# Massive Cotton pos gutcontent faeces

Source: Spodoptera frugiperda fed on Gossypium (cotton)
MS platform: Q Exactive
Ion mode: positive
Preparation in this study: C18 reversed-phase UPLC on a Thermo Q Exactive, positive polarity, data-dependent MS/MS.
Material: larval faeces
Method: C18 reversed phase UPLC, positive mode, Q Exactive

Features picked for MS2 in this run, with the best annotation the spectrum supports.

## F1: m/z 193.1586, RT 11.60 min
81.070,16 (C6H9+ loss of C7H12O);
93.070,20 (C7H9+ loss of C6H12O);
107.086,22 (C8H11+ loss of C5H10O);
107.960,29;
119.086,32 (C9H11+ loss of C4H10O);
129.020,47;
133.101,32 (C10H13+ loss of C3H8O);
135.117,100 (C10H15+ loss of C3H6O);
175.148,71 (C13H19+ loss of H2O);
193.159,58 (C13H21O+ precursor)
Interpretation: Composition C13H21O+; not identified further.
Structure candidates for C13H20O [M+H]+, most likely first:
  25% Ionone, CC(=O)C=CC1C(C)=CCCC1(C)C
  19% beta-ionone, CC(=O)C=CC1=C(C)CCCC1(C)C
  9% CC(=O)CCC1=C(C)C=CCC1(C)C
  5% 4-(2,6,6-trimethylcyclohexen-1-yl)buta-1,3-dien-2-ol, C=C(O)C=CC1=C(C)CCCC1(C)C
  42% none of these

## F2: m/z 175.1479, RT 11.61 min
81.070,12 (C6H9+ loss of C7H10);
95.086,9 (C7H11+ loss of C6H8);
105.070,10 (C8H9+ loss of C5H10);
119.086,38 (C9H11+ loss of C4H8);
133.101,25 (C10H13+ loss of C3H6);
133.930,15;
147.117,9 (C11H15+ loss of C2H4);
151.941,9;
157.043,9;
175.148,100 (C13H19+ precursor)
Interpretation: Composition C13H19+; not identified further.

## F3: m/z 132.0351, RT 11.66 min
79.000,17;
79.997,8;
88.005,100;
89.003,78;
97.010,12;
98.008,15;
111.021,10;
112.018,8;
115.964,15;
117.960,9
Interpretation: Unassigned.

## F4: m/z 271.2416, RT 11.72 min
95.086,9 (C7H11+ loss of C13H20);
109.102,10 (C8H13+ loss of C12H18);
121.101,9 (C9H13+ loss of C11H18);
149.133,9 (C11H17+ loss of C9H14);
161.133,13 (C12H17+ loss of C8H14);
163.148,10 (C12H19+ loss of C8H12);
175.148,10 (C13H19+ loss of C7H12);
201.164,10 (C15H21+ loss of C5H10);
215.179,12 (C16H23+ loss of C4H8);
271.242,100 (C20H31+ precursor)
Interpretation: Composition C20H31+; not identified further.

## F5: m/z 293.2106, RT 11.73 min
81.070,25 (C6H9+);
91.055,32 (C7H7+);
93.070,34 (C7H9+);
107.086,28 (C8H11+ loss of C10H18O3);
119.086,45 (C9H11+ loss of C9H18O3);
121.101,33 (C9H13+ loss of C9H16O3);
131.086,33 (C10H11+ loss of C8H18O3);
133.101,45 (C10H13+ loss of C8H16O3);
275.200,100 (C18H27O2+ loss of H2O);
293.212,26 (C18H29O3+ precursor)
Interpretation: Likely formula C18H28O3 ([M+H]+, ion C18H29O3+).

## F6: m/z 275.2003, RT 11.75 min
81.070,7 (C6H9+ loss of C12H18O2);
91.055,19 (C7H7+ loss of C11H20O2);
105.070,17 (C8H9+ loss of C10H18O2);
119.086,30 (C9H11+ loss of C9H16O2);
131.086,19 (C10H11+ loss of C8H16O2);
133.101,33 (C10H13+ loss of C8H14O2);
145.101,8 (C11H13+ loss of C7H14O2);
147.117,14 (C11H15+ loss of C7H12O2);
257.190,13 (C18H25O+ loss of H2O);
275.201,100 (C18H27O2+ precursor)
Interpretation: Composition C18H27O2+; not identified further. Likely class: Fatty Acyls. May be an in-source fragment of F5.

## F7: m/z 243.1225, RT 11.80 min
69.034,17 (C4H5O+ loss of C8H14O4);
71.086,100 (C5H11+ loss of C7H8O5);
81.034,25 (C5H5O+ loss of C7H14O4);
97.029,39 (C5H5O2+ loss of C7H14O3);
99.044,9 (C5H7O2+ loss of C7H12O3);
99.081,87 (C6H11O+ loss of C6H8O4);
109.029,24 (C6H5O2+ loss of C6H14O3);
127.039,19 (C6H7O3+ loss of C6H12O2);
178.960,11;
243.123,52 (C12H19O5+ precursor)
Interpretation: Composition C12H19O5+; not identified further.

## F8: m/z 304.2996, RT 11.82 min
58.066,6 (C3H8N+);
91.055,22 (C7H7+);
172.862,1;
180.888,1;
190.873,2;
208.883,5;
212.237,21 (C14H30N+ loss of C7H8);
226.893,3;
280.867,2;
304.300,100 (C21H38N+ precursor)
Interpretation: [M]+ of C21H38N: Benzododecinium, CCCCCCCCCCCC[N+](C)(C)Cc1ccccc1, or an isomer much like it. Likely class: Benzene and substituted derivatives.
Structure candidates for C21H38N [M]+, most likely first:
  94% Benzododecinium, CCCCCCCCCCCC[N+](C)(C)Cc1ccccc1
  6% none of these

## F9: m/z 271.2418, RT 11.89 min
95.086,8 (C7H11+ loss of C13H20);
109.102,10 (C8H13+ loss of C12H18);
147.117,8 (C11H15+ loss of C9H16);
149.133,10 (C11H17+ loss of C9H14);
161.133,11 (C12H17+ loss of C8H14);
163.148,8 (C12H19+ loss of C8H12);
175.148,11 (C13H19+ loss of C7H12);
201.164,9 (C15H21+ loss of C5H10);
215.180,14 (C16H23+ loss of C4H8);
271.242,100 (C20H31+ precursor)
Interpretation: Composition C20H31+; not identified further.

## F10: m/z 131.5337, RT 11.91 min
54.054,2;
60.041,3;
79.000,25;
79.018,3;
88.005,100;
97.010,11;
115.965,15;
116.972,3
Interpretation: No annotation.

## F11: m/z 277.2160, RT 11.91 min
67.055,9 (C5H7+);
79.055,7 (C6H7+ loss of C12H22O2);
81.070,9 (C6H9+ loss of C12H20O2);
93.070,10 (C7H9+ loss of C11H20O2);
95.086,6 (C7H11+ loss of C11H18O2);
107.086,8 (C8H11+ loss of C10H18O2);
121.101,55 (C9H13+ loss of C9H16O2);
135.117,36 (C10H15+ loss of C8H14O2);
149.133,6 (C11H17+ loss of C7H12O2);
277.216,100 (C18H29O2+ precursor)
Interpretation: Composition C18H29O2+; not identified further. Likely class: Fatty Acyls.

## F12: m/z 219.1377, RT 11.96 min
57.071,10 (C4H9+ loss of C10H10O2);
83.050,10 (C5H7O+ loss of C9H12O);
109.065,36 (C7H9O+ loss of C7H10O);
135.081,11 (C9H11O+ loss of C5H8O);
161.096,9 (C11H13O+ loss of C3H6O);
163.075,20 (C10H11O2+ loss of C4H8);
173.133,16 (C13H17+ loss of CH2O2);
191.143,26 (C13H19O+ loss of CO);
201.127,23 (C14H17O+ loss of H2O);
219.138,100 (C14H19O2+ precursor)
Interpretation: Composition C14H19O2+; not identified further.

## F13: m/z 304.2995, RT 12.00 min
58.066,7 (C3H8N+);
81.070,2 (C6H9+);
91.055,27 (C7H7+);
190.872,2;
208.883,5;
212.237,20 (C14H30N+ loss of C7H8);
216.780,1;
226.894,3;
280.868,4;
304.300,100 (C21H38N+ precursor)
Interpretation: [M]+ of C21H38N: Benzododecinium, CCCCCCCCCCCC[N+](C)(C)Cc1ccccc1, or an isomer much like it. Likely class: Benzene and substituted derivatives.
Structure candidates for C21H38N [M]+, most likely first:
  93% Benzododecinium, CCCCCCCCCCCC[N+](C)(C)Cc1ccccc1
  7% none of these

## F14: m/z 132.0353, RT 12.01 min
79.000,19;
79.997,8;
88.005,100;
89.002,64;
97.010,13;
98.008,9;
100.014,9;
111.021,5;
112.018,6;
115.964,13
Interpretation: No confident match or formula.

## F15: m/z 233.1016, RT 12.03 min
57.071,6 (C4H9+ loss of C6H8O6);
71.050,29 (C4H7O+ loss of C6H10O5);
89.060,6 (C4H9O2+ loss of C6H8O4);
97.029,100 (C5H5O2+ loss of C5H12O4);
99.045,29 (C5H7O2+ loss of C5H10O4);
109.029,44 (C6H5O2+ loss of C4H12O4);
127.039,27 (C6H7O3+ loss of C4H10O3);
145.050,14 (C6H9O4+ loss of C4H8O2);
194.941,7;
233.101,9 (C10H17O6+ precursor)
Interpretation: Composition C10H17O6+; not identified further.

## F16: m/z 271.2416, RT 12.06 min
95.086,8 (C7H11+ loss of C13H20);
109.102,10 (C8H13+ loss of C12H18);
121.101,8 (C9H13+ loss of C11H18);
149.133,9 (C11H17+ loss of C9H14);
161.132,11 (C12H17+ loss of C8H14);
163.148,8 (C12H19+ loss of C8H12);
175.148,9 (C13H19+ loss of C7H12);
201.164,9 (C15H21+ loss of C5H10);
215.179,14 (C16H23+ loss of C4H8);
271.242,100 (C20H31+ precursor)
Interpretation: Composition C20H31+; not identified further.

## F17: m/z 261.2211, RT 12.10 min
71.086,13 (C5H11+ loss of C13H18O);
93.070,13 (C7H9+ loss of C11H20O);
119.086,13 (C9H11+ loss of C9H18O);
121.101,25 (C9H13+ loss of C9H16O);
133.101,15 (C10H13+ loss of C8H16O);
135.117,18 (C10H15+ loss of C8H14O);
147.117,11 (C11H15+ loss of C7H14O);
161.133,17 (C12H17+ loss of C6H12O);
243.211,24 (C18H27+ loss of H2O);
261.221,100 (C18H29O+ precursor)
Interpretation: Composition C18H29O+; not identified further. Likely class: Fatty Acyls.

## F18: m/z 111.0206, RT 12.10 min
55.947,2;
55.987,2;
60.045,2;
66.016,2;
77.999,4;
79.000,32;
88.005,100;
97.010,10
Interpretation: No annotation.

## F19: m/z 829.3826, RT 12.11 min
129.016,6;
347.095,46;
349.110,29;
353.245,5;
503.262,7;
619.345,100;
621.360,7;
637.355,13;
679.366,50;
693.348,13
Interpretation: No annotation.

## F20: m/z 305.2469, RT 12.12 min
81.070,54 (C6H9+);
91.055,48 (C7H7+);
93.070,34 (C7H9+);
95.086,31 (C7H11+);
109.101,32 (C8H13+ loss of C12H20O2);
135.117,32 (C10H15+ loss of C10H18O2);
149.132,30 (C11H17+ loss of C9H16O2);
201.164,29 (C15H21+ loss of C5H12O2);
213.241,31;
305.246,100 (C20H33O2+ precursor)
Interpretation: Composition C20H33O2+; not identified further.

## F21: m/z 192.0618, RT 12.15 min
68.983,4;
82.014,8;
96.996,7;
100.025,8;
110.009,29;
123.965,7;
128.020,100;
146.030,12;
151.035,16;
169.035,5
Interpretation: Not annotated.

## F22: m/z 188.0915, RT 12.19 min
55.935,2;
59.050,3;
61.029,6 (C2H5O2+ loss of C6H9NO2);
84.045,100 (C4H6NO+ loss of C4H8O3);
85.029,12 (C4H5O2+ loss of C4H9NO2);
87.045,5 (C4H7O2+ loss of C4H7NO2);
110.060,4;
126.055,7 (C6H8NO2+ loss of C2H6O2);
128.071,7 (C6H10NO2+ loss of C2H4O2);
188.092,31 (C8H14NO4+ precursor)
Interpretation: Composition C8H14NO4+; not identified further.
Structure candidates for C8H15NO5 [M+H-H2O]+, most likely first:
  26% 2-(Acetylamino)-2,6-Dideoxy-Alpha-Galactopyranose, CC(=O)NC1C(O)OC(C)C(O)C1O
  5% N-(3,4,5-trihydroxy-6-methyloxan-2-yl)acetamide, CC(=O)NC1OC(C)C(O)C(O)C1O
  69% none of these

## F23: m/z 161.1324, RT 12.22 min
81.070,12 (C6H9+ loss of C6H8);
91.055,7 (C7H7+ loss of C5H10);
105.070,53 (C8H9+ loss of C4H8);
119.086,37 (C9H11+ loss of C3H6);
119.958,13;
121.065,8;
130.065,7;
133.101,41 (C10H13+ loss of C2H4);
146.073,19;
161.133,100 (C12H17+ precursor)
Interpretation: Composition C12H17+; not identified further.

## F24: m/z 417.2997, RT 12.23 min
71.050,17 (C4H7O+);
85.029,32 (C4H5O2+);
95.086,21 (C7H11+);
109.102,23 (C8H13+);
159.117,19 (C12H15+);
161.132,22 (C12H17+);
257.227,21 (C19H29+ loss of C7H12O4);
269.226,21 (C20H29+ loss of C6H12O4);
399.289,24;
417.300,100 (C26H41O4+ precursor)
Interpretation: Composition C26H41O4+; not identified further.

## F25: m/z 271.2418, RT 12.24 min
95.086,9 (C7H11+ loss of C13H20);
109.102,9 (C8H13+ loss of C12H18);
121.101,7 (C9H13+ loss of C11H18);
149.133,9 (C11H17+ loss of C9H14);
161.133,12 (C12H17+ loss of C8H14);
163.148,9 (C12H19+ loss of C8H12);
175.148,9 (C13H19+ loss of C7H12);
201.164,10 (C15H21+ loss of C5H10);
215.179,13 (C16H23+ loss of C4H8);
271.242,100 (C20H31+ precursor)
Interpretation: Composition C20H31+; not identified further.

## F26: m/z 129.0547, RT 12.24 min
55.055,9 (C4H7+ loss of C2H2O3);
57.034,20 (C3H5O+ loss of C3H4O2);
67.907,5;
71.050,100 (C4H7O+ loss of C2H2O2);
82.110,4;
83.050,19 (C5H7O+ loss of CH2O2);
85.029,59 (C4H5O2+ loss of C2H4O);
111.044,21 (C6H7O2+ loss of H2O);
112.862,4;
129.055,14 (C6H9O3+ precursor)
Interpretation: Composition C6H9O3+; not identified further.

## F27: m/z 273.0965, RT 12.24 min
69.034,11 (C4H5O+);
83.050,100 (C5H7O+ loss of C7H10O6);
85.029,13 (C4H5O2+ loss of C8H12O5);
95.086,10 (C7H11+ loss of C5H6O7);
97.029,12 (C5H5O2+ loss of C7H12O5);
109.102,8 (C8H13+ loss of C4H4O7);
111.044,36 (C6H7O2+ loss of C6H10O5);
127.039,16 (C6H7O3+ loss of C6H10O4);
163.148,9;
255.087,12 (C12H15O6+ loss of H2O)
Interpretation: Composition C12H17O7+; not identified further.

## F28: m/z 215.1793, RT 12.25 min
95.086,4 (C7H11+ loss of C9H12);
105.070,4 (C8H9+ loss of C8H14);
107.086,5 (C8H11+ loss of C8H12);
119.086,6 (C9H11+ loss of C7H12);
121.101,4 (C9H13+ loss of C7H10);
131.086,5 (C10H11+ loss of C6H12);
145.101,9 (C11H13+ loss of C5H10);
159.117,32 (C12H15+ loss of C4H8);
173.133,10 (C13H17+ loss of C3H6);
215.179,100 (C16H23+ precursor)
Interpretation: Composition C16H23+; not identified further.

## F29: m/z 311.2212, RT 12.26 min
67.055,36 (C5H7+);
71.050,90 (C4H7O+);
81.070,45 (C6H9+);
85.029,35 (C4H5O2+);
97.065,33 (C6H9O+);
119.086,35 (C9H11+ loss of C9H20O4);
133.101,32 (C10H13+ loss of C8H18O4);
147.117,37 (C11H15+ loss of C7H16O4);
275.200,84 (C18H27O2+ loss of 2 H2O);
293.211,100 (C18H29O3+ loss of H2O)
Interpretation: Composition C18H31O4+; not identified further.

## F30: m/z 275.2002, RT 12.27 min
81.070,7 (C6H9+ loss of C12H18O2);
91.055,11 (C7H7+ loss of C11H20O2);
105.070,13 (C8H9+ loss of C10H18O2);
119.086,24 (C9H11+ loss of C9H16O2);
131.086,9 (C10H11+ loss of C8H16O2);
133.101,23 (C10H13+ loss of C8H14O2);
145.101,7 (C11H13+ loss of C7H14O2);
147.117,14 (C11H15+ loss of C7H12O2);
257.190,7;
275.200,100 (C18H27O2+ precursor)
Interpretation: Composition C18H27O2+; not identified further. Likely class: Fatty Acyls. May be an in-source fragment of F29.
